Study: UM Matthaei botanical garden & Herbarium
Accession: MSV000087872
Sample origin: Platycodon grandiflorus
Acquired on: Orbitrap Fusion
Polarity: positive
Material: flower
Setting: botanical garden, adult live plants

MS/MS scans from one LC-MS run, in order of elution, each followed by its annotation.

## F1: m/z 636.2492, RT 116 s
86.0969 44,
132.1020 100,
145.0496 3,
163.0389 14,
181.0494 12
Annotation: Level 4: C27H42NO16+.
Fragment ions: 163.0389 = C9H7O3+; 181.0494 = C9H9O4+

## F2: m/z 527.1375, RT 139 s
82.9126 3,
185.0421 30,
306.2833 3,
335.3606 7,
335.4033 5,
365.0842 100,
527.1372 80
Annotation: Composition C21H28NaO14+; not identified further. Confidence 0.98.
Fragment ions: 185.0421 = C6H10NaO5+; 365.0842 = C15H18NaO9+; 527.1372 = precursor

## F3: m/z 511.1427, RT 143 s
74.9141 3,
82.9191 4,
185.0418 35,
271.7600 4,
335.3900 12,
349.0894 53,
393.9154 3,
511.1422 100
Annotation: Composition C21H28NaO13+; not identified further. Confidence 0.95.
Fragment ions: 185.0418 = C6H10NaO5+; 349.0894 = C15H18NaO8+; 511.1422 = precursor

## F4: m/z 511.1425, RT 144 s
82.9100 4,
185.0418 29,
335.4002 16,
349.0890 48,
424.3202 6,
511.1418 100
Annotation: Composition C21H28NaO13+; not identified further. Confidence 0.97.
Fragment ions: 185.0418 = C6H10NaO5+; 349.0890 = C15H18NaO8+; 511.1418 = precursor

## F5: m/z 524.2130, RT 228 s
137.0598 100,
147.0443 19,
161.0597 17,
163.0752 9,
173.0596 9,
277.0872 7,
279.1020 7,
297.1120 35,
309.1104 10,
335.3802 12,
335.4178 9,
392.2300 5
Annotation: C25H34NO11+; most likely C25H30O11 as [M+NH4]+. No structure assigned. Confidence 0.97.
Candidates for C25H30O11 [M+NH4]+, with the chance of each: COc1cc(C2Oc3c(OC4OC(CO)C(O)C(O)C4O)cc(C=CCO)cc3C2CO)ccc1O 0.06; COc1cc(C2Oc3cc(C=CCO)ccc3OC2CO)ccc1OC1OC(CO)C(O)C(O)C1O (in silico) 0.04; none of these 0.90
Fragment ions: 137.0598 = C8H9O2+; 147.0443 = C9H7O2+; 161.0597 = C10H9O2+; 163.0752 = C10H11O2+; 173.0596 = C11H9O2+; 277.0872 = C18H13O3+; 279.1020 = C18H15O3+; 297.1120 = C18H17O4+
